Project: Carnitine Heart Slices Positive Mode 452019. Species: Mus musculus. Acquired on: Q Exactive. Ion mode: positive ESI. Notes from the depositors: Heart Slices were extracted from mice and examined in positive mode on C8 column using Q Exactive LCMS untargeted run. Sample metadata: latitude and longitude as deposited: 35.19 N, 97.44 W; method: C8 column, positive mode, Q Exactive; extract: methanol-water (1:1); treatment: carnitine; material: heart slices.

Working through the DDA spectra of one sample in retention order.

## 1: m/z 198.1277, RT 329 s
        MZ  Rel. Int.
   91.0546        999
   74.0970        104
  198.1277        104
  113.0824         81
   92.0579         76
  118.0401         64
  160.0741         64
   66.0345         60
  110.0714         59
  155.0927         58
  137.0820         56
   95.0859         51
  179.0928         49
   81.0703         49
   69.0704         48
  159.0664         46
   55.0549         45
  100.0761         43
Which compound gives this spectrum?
Composition C14H16N+; not identified further. (p = 1.00).
Fragment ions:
- 198.1277: C14H16N+ (precursor)
- 95.0859: C7H11+
- 91.0546: C7H7+
- 81.0703: C6H9+
- 69.0704: C5H9+
- 66.0345: C4H4N+
- 55.0549: C4H7+

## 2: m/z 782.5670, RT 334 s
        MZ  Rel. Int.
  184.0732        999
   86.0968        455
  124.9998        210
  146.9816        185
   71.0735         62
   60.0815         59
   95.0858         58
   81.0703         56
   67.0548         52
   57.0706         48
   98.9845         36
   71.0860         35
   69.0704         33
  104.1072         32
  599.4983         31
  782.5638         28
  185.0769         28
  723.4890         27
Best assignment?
Composition C42H82NNaO8P+; not identified further. (p = 0.95).
Fragment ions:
- 782.5638: C42H82NNaO8P+ (precursor)
- 146.9816: C2H5NaO4P+
- 95.0858: C7H11+
- 86.0968: C5H12N+
- 81.0703: C6H9+
- 67.0548: C5H7+
- 60.0815: C3H10N+
- 57.0706: C4H9+

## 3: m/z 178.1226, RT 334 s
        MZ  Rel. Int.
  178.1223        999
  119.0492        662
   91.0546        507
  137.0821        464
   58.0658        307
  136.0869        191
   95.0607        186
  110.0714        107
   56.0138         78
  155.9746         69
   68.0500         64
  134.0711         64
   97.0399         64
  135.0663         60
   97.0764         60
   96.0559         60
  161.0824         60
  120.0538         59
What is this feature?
Composition C11H16NO+; not identified further. (p = 0.96).
Fragment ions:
- 178.1223: C11H16NO+ (precursor)
- 119.0492: C8H7O+ (C3H9N lost)
- 91.0546: C7H7+ (C4H9NO lost)
- 68.0500: C4H6N+
- 58.0658: C3H8N+
- 56.0138: C2H2NO+
Ranked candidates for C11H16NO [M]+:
- (2-formylphenyl)methyl-trimethylazanium, C[N+](C)(C)Cc1ccccc1C=O (0.05)
- (4-formylphenyl)methyl-trimethylazanium, C[N+](C)(C)Cc1ccc(C=O)cc1 (0.05)
- not listed (0.90)

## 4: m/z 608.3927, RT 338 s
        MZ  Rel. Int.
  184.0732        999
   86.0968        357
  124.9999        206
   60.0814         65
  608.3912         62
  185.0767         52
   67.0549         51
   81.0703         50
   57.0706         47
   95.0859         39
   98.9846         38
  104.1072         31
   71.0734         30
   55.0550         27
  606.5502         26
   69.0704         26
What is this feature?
C30H59NO9P+; most likely C30H58NO9P as [M+H]+. No structure assigned. (p = 0.94).
Fragment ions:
- 608.3912: C30H59NO9P+ (precursor)
- 184.0732: C5H15NO4P+
- 124.9999: C2H6O4P+
- 86.0968: C5H12N+
- 81.0703: C6H9+
- 67.0549: C5H7+
- 60.0814: C3H10N+
- 57.0706: C4H9+

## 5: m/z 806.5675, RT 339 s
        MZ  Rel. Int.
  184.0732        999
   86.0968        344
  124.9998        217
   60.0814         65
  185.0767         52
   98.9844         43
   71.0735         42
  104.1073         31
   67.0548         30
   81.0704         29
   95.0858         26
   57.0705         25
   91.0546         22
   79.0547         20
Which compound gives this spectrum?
phosphatidylcholine; PC 38:6; C46H80NO8P; [M+H]+.
Fragment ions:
- 184.0732: C5H15NO4P+
- 124.9998: C2H6O4P+
- 98.9844: H4O4P+
- 86.0968: C5H12N+
- 60.0814: C3H10N+

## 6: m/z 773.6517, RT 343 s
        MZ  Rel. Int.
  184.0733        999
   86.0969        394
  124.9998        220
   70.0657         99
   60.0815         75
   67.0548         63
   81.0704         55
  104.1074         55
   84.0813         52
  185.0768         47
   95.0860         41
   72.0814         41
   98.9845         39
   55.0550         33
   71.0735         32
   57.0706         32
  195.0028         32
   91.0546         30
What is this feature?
Level 3: SM 39:1;O2 | C44H89N2O6P | [M+H]+.
Fragment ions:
- 184.0733: C5H15NO4P+
- 124.9998: C2H6O4P+
- 104.1074: C5H14NO+
- 95.0860: C7H11+
- 86.0969: C5H12N+
- 84.0813: C5H10N+
- 81.0704: C6H9+
- 72.0814: C4H10N+
- 70.0657: C4H8N+
- 67.0548: C5H7+
- 60.0815: C3H10N+

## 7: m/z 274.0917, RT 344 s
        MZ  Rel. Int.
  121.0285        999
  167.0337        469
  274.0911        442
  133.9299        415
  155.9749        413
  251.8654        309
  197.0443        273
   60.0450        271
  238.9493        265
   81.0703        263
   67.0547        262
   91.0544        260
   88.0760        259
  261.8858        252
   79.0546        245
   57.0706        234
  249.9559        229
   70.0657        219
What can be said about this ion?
Composition C11H16NO7+; not identified further. (p = 0.99).
Fragment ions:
- 274.0911: C11H16NO7+ (precursor)
- 197.0443: C9H9O5+ (C2H7NO2 lost)
- 167.0337: C8H7O4+
- 121.0285: C7H5O2+
- 91.0544: C7H7+
- 88.0760: C4H10NO+
- 81.0703: C6H9+
- 79.0546: C6H7+
- 70.0657: C4H8N+
- 67.0547: C5H7+
- 60.0450: C2H6NO+
- 57.0706: C4H9+
Ranked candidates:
- 5-N-Acetyl-2-deoxy-2,3-didehydro-neuraminic acid, CC(=O)NC1C(O)C=C(C(=O)O)OC1C(O)C(O)CO as [M+H-H2O]+ (0.30)
- CC1=NC2C(C=C(C(=O)O)OC2C(O)C(O)CO)O1 as [M+H]+ (0.07)
- CC(=O)NC1C(O)C=C(C(=O)O)OC1C(O)C=CO as [M+H]+ (in silico) (0.03)
- not listed (0.60)

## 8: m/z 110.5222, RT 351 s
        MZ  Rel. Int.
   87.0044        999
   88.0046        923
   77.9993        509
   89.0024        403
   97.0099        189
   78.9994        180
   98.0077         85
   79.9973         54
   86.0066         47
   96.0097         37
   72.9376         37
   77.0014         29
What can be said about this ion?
No confident match or formula.

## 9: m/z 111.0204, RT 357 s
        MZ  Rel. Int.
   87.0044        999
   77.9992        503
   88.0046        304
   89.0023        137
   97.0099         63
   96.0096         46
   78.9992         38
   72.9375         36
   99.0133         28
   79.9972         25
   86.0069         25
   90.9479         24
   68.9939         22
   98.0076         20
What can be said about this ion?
Unknown.

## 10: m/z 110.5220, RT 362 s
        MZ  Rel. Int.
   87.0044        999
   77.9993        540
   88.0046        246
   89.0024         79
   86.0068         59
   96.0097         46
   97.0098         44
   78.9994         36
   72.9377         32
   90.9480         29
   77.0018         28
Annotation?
No annotation.

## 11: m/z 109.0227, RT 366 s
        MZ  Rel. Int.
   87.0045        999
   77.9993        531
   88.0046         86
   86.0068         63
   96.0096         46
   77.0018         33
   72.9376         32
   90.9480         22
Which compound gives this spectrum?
Unknown.

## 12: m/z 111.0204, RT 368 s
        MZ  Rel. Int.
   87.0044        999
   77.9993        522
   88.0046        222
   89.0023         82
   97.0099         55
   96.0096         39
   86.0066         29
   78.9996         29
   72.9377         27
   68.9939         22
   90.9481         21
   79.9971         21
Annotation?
No confident match or formula.

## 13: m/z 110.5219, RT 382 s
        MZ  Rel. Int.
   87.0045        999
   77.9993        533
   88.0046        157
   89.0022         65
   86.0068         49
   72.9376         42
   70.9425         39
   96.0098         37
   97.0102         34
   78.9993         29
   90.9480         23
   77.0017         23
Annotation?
Unassigned.

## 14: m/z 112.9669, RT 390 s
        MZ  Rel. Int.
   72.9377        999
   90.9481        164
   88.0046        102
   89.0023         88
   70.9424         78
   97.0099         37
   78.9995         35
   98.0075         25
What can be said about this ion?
Unassigned.

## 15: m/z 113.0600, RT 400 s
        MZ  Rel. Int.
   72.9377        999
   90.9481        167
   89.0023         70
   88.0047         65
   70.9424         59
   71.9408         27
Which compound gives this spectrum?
No annotation.

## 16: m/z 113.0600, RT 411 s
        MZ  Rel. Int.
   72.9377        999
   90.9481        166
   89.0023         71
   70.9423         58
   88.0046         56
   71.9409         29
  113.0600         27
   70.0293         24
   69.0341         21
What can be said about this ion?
Unassigned.

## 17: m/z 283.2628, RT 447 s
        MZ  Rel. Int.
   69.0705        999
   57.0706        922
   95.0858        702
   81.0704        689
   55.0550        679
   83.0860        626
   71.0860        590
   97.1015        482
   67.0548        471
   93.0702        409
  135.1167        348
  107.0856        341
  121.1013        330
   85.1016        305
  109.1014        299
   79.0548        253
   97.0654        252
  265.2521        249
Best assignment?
[M+H]+ of C18H34O2. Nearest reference: FA 18:1; the fit is partial. Double-bond position and branching are not determined.
Fragment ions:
- 265.2521: C18H33O+ (H2O lost)
- 135.1167: C10H15+
- 121.1013: C9H13+
- 109.1014: C8H13+
- 107.0856: C8H11+
- 97.1015: C7H13+
- 97.0654: C6H9O+
- 95.0858: C7H11+
- 93.0702: C7H9+
- 85.1016: C6H13+
- 83.0860: C6H11+
- 81.0704: C6H9+
- 79.0548: C6H7+
- 71.0860: C5H11+
- 69.0705: C5H9+
- 67.0548: C5H7+
- 57.0706: C4H9+
- 55.0550: C4H7+
